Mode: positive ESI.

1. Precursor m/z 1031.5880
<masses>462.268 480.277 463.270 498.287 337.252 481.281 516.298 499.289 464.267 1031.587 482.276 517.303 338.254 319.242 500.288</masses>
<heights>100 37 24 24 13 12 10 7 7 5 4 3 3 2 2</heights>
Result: Composition C52H91N2O14S2+; not identified further. Class: Steroids and steroid derivatives. Confidence 1.00. Observed at 5.6 min.

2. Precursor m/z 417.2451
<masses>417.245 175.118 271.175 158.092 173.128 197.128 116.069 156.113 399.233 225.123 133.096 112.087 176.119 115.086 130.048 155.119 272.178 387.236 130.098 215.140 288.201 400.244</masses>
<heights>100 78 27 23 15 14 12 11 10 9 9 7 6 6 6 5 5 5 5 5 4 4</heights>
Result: Likely formula C17H32N6O6 ([M+H]+, ion C17H33N6O6+). Confidence 0.95. Observed at 0.7 min.
Annotated peaks: 112.087: C5H10N3+; 115.086: C5H11N2O+; 130.098: C5H12N3O+; 133.096: C5H13N2O2+; 155.119: C8H15N2O+; 156.113: C7H14N3O+; 158.092: C6H12N3O2+; 173.128: C8H17N2O2+; 175.118: C6H15N4O2+; 197.128: C10H17N2O2+; 215.140: C10H19N2O3+; 225.123: C11H17N2O3+; 271.175: C12H23N4O3+; 288.201: C12H26N5O3+; 387.236: C16H31N6O5+; 399.233: C17H31N6O5+; 417.245: C17H33N6O6+ (precursor)

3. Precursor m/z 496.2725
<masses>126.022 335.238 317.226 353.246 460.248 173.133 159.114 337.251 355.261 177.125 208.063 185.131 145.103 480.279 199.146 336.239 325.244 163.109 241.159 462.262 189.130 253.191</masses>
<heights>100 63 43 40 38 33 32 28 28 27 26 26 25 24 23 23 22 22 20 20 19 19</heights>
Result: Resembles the [M+H-H2O]+ spectrum of taurohyocholic acid (CC(CCC(=O)NCCS(=O)(=O)O)C1CCC2C3C(O)C(O)C4CC(O)CCC4(C)C3CCC12C, m/z 498.2884); the precursor differs by -H2. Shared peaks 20, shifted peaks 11. That gives C26H42NO6S+. The formula is firmer than the structure. Observed at 5.2 min.
Annotated peaks: 126.022: C2H8NO3S+; 173.133: C13H17+; 185.131: C14H17+; 189.130: C10H21OS+; 199.146: C15H19+; 208.063: C7H14NO4S+; 241.159: C17H21O+; 317.226: C24H29+; 337.251: C24H33O+; 353.246: C24H33O2+; 355.261: C24H35O2+; 460.248: C26H38NO4S+

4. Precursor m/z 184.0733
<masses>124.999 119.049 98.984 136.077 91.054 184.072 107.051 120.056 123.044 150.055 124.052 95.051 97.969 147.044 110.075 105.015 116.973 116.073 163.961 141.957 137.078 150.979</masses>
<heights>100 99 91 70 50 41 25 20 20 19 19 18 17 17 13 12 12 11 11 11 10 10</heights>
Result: Composition C5H15NO4P+; not identified further. Confidence 0.99. Observed at 0.5 min.
Annotated peaks: 98.984: H4O4P+; 124.999: C2H6O4P+; 184.072: C5H15NO4P+ (precursor)

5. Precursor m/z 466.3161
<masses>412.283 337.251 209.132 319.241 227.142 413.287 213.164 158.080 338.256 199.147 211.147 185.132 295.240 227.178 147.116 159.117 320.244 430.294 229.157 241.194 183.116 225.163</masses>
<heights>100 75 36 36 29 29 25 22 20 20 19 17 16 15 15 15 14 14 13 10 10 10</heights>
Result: C26H43NO6, [M+H]+: glycocholic acid or an isomer (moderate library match). CC(CCC(=O)NCC(=O)O)C1CCC2C3C(O)CC4CC(O)CCC4(C)C3CC(O)C12C. Observed at 6.2 min.
Annotated peaks: 147.116: C11H15+; 158.080: C7H12NO3+; 159.117: C12H15+; 183.116: C14H15+; 185.132: C14H17+; 199.147: C15H19+; 209.132: C16H17+; 211.147: C16H19+; 213.164: C16H21+; 225.163: C17H21+; 227.142: C16H19O+; 227.178: C17H23+; 241.194: C18H25+; 319.241: C24H31+; 337.251: C24H33O+; 412.283: C26H38NO3+

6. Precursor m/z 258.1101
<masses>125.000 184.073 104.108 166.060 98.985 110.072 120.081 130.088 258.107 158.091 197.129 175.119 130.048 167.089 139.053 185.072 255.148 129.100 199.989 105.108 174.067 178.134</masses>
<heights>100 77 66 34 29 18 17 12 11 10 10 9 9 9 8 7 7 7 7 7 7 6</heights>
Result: Composition C8H21NO6P+; not identified further. Confidence 1.00. Observed at 0.8 min.
Annotated peaks: 98.985: H4O4P+; 104.108: C5H14NO+; 120.081: C8H10N+; 125.000: C2H6O4P+; 184.073: C5H15NO4P+; 258.107: C8H21NO6P+ (precursor)

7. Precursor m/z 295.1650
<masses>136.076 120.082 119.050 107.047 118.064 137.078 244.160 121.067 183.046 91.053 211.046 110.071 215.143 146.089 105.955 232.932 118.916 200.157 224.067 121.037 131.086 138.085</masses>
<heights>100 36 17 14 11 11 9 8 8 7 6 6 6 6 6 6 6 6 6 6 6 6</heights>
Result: Likely formula C15H22N2O4 ([M+H]+, ion C15H23N2O4+). Confidence 0.91. Observed at 2.0 min.
Annotated peaks: 118.064: C8H8N+; 119.050: C8H7O+; 120.082: C8H10N+; 131.086: C10H11+; 136.076: C8H10NO+

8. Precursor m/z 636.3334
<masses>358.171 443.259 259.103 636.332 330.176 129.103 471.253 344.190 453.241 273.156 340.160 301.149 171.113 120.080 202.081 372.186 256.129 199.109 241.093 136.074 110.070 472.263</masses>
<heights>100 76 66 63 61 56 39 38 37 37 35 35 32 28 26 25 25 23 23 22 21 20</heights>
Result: Likely formula C29H45N7O9 ([M+H]+, ion C29H46N7O9+). Confidence 0.91. Observed at 3.9 min.
Annotated peaks: 110.070: C5H8N3+; 120.080: C8H10N+; 171.113: C8H15N2O2+; 199.109: C9H15N2O3+; 202.081: C7H12N3O4+; 273.156: C11H21N4O4+; 358.171: C14H24N5O6+; 443.259: C19H35N6O6+; 453.241: C26H33N2O5+; 636.332: C29H46N7O9+ (precursor)

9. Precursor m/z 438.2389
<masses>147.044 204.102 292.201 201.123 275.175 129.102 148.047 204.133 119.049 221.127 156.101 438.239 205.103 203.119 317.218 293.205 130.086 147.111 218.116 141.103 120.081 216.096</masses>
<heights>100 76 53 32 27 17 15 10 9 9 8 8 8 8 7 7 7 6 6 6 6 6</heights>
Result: C25H31N3O4, [M+H]+: Dicoumaroyl Spermidine or an isomer (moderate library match). C(CCCNC(=O)C=Cc1ccc(O)cc1)NCCCNC(=O)C=Cc1ccc(O)cc1. Observed at 3.9 min.
Annotated peaks: 119.049: C8H7O+; 147.044: C9H7O2+; 203.119: C12H15N2O+; 204.102: C12H14NO2+; 221.127: C12H17N2O2+; 275.175: C16H23N2O2+; 292.201: C16H26N3O2+; 438.239: C25H32N3O4+ (precursor)

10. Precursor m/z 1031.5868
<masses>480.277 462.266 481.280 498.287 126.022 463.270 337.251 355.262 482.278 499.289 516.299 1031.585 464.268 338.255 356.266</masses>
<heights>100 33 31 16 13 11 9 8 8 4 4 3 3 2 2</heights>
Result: Composition C52H91N2O14S2+; not identified further. Confidence 1.00. Observed at 5.1 min.
Annotated peaks: 126.022: C2H8NO3S+; 355.262: C24H35O2+; 1031.585: C52H91N2O14S2+ (precursor)
Ranked candidates for C26H45NO7S [2M+H]+: taurohyocholic acid, CC(CCC(=O)NCCS(=O)(=O)O)C1CCC2C3C(O)C(O)C4CC(O)CCC4(C)C3CCC12C (0.30); none of these (0.70)

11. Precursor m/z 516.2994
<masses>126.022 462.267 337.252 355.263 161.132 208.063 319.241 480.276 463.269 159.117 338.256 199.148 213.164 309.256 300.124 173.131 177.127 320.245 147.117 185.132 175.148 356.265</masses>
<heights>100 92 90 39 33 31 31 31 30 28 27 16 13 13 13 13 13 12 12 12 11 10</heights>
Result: C26H45NO7S, seen as [M+H]+. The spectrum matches taurohyocholic acid, CC(CCC(=O)NCCS(=O)(=O)O)C1CCC2C3C(O)C(O)C4CC(O)CCC4(C)C3CCC12C (MSI level 2). Observed at 5.0 min.
Annotated peaks: 126.022: C2H8NO3S+; 147.117: C11H15+; 159.117: C12H15+; 161.132: C12H17+; 173.131: C13H17+; 175.148: C13H19+; 177.127: C12H17O+; 185.132: C14H17+; 199.148: C15H19+; 208.063: C7H14NO4S+; 213.164: C16H21+; 309.256: C23H33+; 319.241: C24H31+; 337.252: C24H33O+; 355.263: C24H35O2+; 462.267: C26H40NO4S+; 480.276: C26H42NO5S+

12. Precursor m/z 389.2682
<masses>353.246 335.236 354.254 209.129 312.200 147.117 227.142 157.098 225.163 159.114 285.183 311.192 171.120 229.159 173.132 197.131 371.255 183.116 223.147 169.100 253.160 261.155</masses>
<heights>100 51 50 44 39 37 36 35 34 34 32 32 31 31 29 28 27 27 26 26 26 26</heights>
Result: Composition C24H37O4+; not identified further. Class: Steroids and steroid derivatives. Confidence 1.00. Observed at 6.3 min.
Annotated peaks: 147.117: C11H15+; 169.100: C13H13+; 173.132: C13H17+; 183.116: C14H15+; 197.131: C15H17+; 225.163: C17H21+; 227.142: C16H19O+; 229.159: C16H21O+; 285.183: C19H25O2+; 335.236: C24H31O+; 353.246: C24H33O2+; 354.254: C24H34O2+•; 371.255: C24H35O3+

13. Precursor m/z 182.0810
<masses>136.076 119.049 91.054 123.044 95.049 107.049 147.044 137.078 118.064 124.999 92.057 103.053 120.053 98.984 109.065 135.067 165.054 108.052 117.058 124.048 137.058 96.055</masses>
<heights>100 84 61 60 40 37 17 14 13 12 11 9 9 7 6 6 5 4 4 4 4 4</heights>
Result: C9H11NO3, [M+H]+: Tyrosine or an isomer (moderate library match). NC(Cc1ccc(O)cc1)C(=O)O. Observed at 0.4 min.
Annotated peaks: 91.054: C7H7+; 95.049: C6H7O+; 103.053: C8H7+; 107.049: C7H7O+; 109.065: C7H9O+; 118.064: C8H8N+; 119.049: C8H7O+; 123.044: C7H7O2+; 136.076: C8H10NO+; 147.044: C9H7O2+; 165.054: C9H9O3+

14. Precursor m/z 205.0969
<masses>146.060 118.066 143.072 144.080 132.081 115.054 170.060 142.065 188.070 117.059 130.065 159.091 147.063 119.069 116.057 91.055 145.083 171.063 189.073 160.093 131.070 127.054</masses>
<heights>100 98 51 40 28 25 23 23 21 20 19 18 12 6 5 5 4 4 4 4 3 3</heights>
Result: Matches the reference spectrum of Tryptophan. Formula C11H12N2O2, ion [M+H]+, structure c12ccccc1[nH]cc2CC(N)C(=O)O. Observed at 0.9 min.
Annotated peaks: 91.055: C7H7+; 115.054: C9H7+; 118.066: C8H8N+; 127.054: C10H7+; 130.065: C9H8N+ indolylmethyl (quinolinium); 132.081: C9H10N+; 142.065: C10H8N+; 143.072: C10H9N+•; 144.080: C10H10N+; 146.060: C9H8NO+; 159.091: C10H11N2+ tryptophan immonium; 170.060: C11H8NO+; 188.070: C11H10NO2+

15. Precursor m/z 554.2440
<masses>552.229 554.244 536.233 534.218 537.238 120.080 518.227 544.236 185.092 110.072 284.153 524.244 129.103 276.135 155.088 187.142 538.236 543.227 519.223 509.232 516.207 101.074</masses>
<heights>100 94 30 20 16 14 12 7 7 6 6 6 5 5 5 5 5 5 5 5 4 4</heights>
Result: Level 4: C27H33FN7O3P | [M+H]+. Observed at 5.3 min.
Annotated peaks: 120.080: C8H10N+; 519.223: C27H32N6O3P+; 554.244: C27H34FN7O3P+ (precursor)

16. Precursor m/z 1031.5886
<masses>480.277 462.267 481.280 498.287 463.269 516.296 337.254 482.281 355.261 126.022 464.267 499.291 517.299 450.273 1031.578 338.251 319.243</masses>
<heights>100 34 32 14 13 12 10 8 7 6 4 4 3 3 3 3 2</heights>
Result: Composition C52H91N2O14S2+; not identified further. Class: Steroids and steroid derivatives. Confidence 1.00. Observed at 5.0 min.
Annotated peaks: 126.022: C2H8NO3S+; 355.261: C24H35O2+; 1031.578: C52H91N2O14S2+ (precursor)
Ranked candidates for C26H45NO7S [2M+H]+: taurohyocholic acid, CC(CCC(=O)NCCS(=O)(=O)O)C1CCC2C3C(O)C(O)C4CC(O)CCC4(C)C3CCC12C (0.30); none of these (0.70)

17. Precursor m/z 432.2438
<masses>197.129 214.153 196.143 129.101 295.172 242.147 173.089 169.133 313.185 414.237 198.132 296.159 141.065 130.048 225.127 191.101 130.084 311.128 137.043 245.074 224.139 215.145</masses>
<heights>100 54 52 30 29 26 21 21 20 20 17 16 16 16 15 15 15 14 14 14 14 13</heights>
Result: Likely formula C18H33N5O7 ([M+H]+, ion C18H34N5O7+). Confidence 0.91. Observed at 0.7 min.
Annotated peaks: 141.065: C6H9N2O2+; 169.133: C9H17N2O+; 196.143: C10H18N3O+; 197.129: C10H17N2O2+; 214.153: C10H20N3O2+; 224.139: C11H18N3O2+; 242.147: C6H20N5O5+; 245.074: C7H11N5O5+•; 296.159: C14H22N3O4+; 313.185: C14H25N4O4+; 414.237: C18H32N5O6+
Ranked candidates for C18H33N5O7 [M+H]+: CC(C)CC(NC(=O)C(N)CCC(N)=O)C(=O)NC(C)C(=O)NC(C(=O)O)C(C)O (in silico) (0.12); CCC(C)C(NC(=O)C(N)CCC(N)=O)C(=O)NC(C)C(=O)NC(C(=O)O)C(C)O (in silico) (0.06); none of these (0.82)

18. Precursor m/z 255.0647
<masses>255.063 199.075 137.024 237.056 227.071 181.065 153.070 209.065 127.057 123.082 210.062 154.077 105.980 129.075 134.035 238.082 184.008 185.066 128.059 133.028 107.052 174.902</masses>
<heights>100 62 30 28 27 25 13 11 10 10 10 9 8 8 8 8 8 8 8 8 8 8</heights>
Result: Composition C15H11O4+; not identified further. Confidence 0.99. Observed at 4.9 min.
Annotated peaks: 133.028: C8H5O2+; 134.035: C8H6O2+•; 137.024: C7H5O3+; 153.070: C12H9+; 154.077: C12H10+•; 181.065: C13H9O+; 199.075: C13H11O2+; 227.071: C14H11O3+; 237.056: C15H9O3+; 255.063: C15H11O4+ (precursor)
Ranked candidates for C15H10O4 [M+H]+: Hispidol, O=C1C(=Cc2ccc(O)cc2)Oc2cc(O)ccc21 (0.11); O=C1C(=Cc2ccc(O)cc2)Oc2cccc(O)c21 (0.04); none of these (0.85)

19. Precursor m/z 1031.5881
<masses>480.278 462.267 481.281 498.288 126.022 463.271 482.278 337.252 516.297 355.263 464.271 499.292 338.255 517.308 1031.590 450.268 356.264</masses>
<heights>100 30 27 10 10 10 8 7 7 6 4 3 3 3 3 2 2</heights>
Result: Composition C52H91N2O14S2+; not identified further. Confidence 1.00. Observed at 5.0 min.
Annotated peaks: 126.022: C2H8NO3S+; 1031.590: C52H91N2O14S2+ (precursor)
Ranked candidates for C26H45NO7S [2M+H]+: taurohyocholic acid, CC(CCC(=O)NCCS(=O)(=O)O)C1CCC2C3C(O)C(O)C4CC(O)CCC4(C)C3CCC12C (0.30); none of these (0.70)

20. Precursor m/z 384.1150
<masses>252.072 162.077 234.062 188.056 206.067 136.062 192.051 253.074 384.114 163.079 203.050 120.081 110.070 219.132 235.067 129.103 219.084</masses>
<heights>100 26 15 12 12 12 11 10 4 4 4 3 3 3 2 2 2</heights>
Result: [M+H]+, C14H17N5O8, O=C(O)CC(Nc1ncnc2c1ncn2C1OC(CO)C(O)C1O)C(=O)O, S-N6-succinyladenosine [level 2]. Observed at 0.6 min.
Annotated peaks: 136.062: C5H6N5+ protonated adenine; 162.077: C7H8N5+; 252.072: C9H10N5O4+; 384.114: C14H18N5O8+ (precursor)

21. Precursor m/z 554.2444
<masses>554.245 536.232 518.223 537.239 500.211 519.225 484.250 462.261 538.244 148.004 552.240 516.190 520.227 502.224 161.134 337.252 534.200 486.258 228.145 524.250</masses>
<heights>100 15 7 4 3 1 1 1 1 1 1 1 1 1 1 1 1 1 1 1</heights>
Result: Level 4: C30H34F2N3O5+. Observed at 5.6 min.
Annotated peaks: 161.134: C9H18FO+; 337.252: C24H33O+; 518.223: C30H30F2N3O3+; 536.232: C30H32F2N3O4+

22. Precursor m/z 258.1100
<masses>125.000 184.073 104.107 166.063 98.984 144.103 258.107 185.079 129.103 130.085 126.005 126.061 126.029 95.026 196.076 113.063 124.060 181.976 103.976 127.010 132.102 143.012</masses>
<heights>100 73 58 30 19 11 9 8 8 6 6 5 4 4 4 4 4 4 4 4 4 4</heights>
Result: Composition C8H21NO6P+; not identified further. Confidence 1.00. Observed at 0.3 min.
Annotated peaks: 98.984: H4O4P+; 104.107: C5H14NO+; 125.000: C2H6O4P+; 166.063: C5H13NO3P+; 184.073: C5H15NO4P+; 258.107: C8H21NO6P+ (precursor)

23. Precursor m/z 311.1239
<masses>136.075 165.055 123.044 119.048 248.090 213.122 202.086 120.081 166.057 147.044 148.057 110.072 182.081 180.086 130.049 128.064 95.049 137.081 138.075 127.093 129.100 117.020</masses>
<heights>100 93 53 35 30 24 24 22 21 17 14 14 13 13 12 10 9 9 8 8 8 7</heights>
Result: Level 3: C14H18N2O6 | [M+H]+ | Glutamyltyrosine or isomer | NC(CCC(O)=NC(Cc1ccc(O)cc1)C(=O)O)C(=O)O. Observed at 0.6 min.
Annotated peaks: 95.049: C6H7O+; 119.048: C8H7O+; 123.044: C7H7O2+; 130.049: C5H8NO3+; 136.075: C8H10NO+; 147.044: C9H7O2+; 165.055: C9H9O3+; 182.081: C9H12NO3+; 202.086: C12H12NO2+; 248.090: C13H14NO4+

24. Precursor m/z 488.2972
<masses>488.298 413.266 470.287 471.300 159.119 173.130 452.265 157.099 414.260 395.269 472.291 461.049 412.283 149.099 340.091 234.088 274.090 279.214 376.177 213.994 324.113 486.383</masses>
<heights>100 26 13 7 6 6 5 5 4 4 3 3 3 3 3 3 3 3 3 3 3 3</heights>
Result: Composition C26H43NNaO6+; not identified further. Confidence 0.97. Observed at 6.2 min.
Annotated peaks: 413.266: C24H38NaO4+; 414.260: C23H37NNaO4+; 470.287: C26H41NNaO5+; 488.298: C26H43NNaO6+ (precursor)

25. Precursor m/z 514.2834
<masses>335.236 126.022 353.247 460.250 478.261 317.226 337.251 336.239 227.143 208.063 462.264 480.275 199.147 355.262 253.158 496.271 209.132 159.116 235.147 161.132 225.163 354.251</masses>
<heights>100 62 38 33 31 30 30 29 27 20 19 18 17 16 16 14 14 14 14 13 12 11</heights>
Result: Composition C26H44NO7S+; not identified further. Class: Steroids and steroid derivatives. Confidence 1.00. Observed at 5.2 min.
Annotated peaks: 126.022: C2H8NO3S+; 159.116: C12H15+; 161.132: C12H17+; 199.147: C15H19+; 208.063: C7H14NO4S+; 209.132: C16H17+; 225.163: C17H21+; 227.143: C16H19O+; 235.147: C18H19+; 253.158: C18H21O+; 317.226: C24H29+; 335.236: C24H31O+; 337.251: C24H33O+; 353.247: C24H33O2+; 355.262: C24H35O2+; 460.250: C26H38NO4S+; 478.261: C26H40NO5S+; 496.271: C26H42NO6S+

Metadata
Source: Mus musculus
Mass spectrometer: maXis
Preparation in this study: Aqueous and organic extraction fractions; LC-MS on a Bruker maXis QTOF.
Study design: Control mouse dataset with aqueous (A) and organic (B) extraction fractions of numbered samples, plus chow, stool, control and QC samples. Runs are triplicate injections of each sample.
This injection: extract: aqueous
Dataset: Mouse dataset
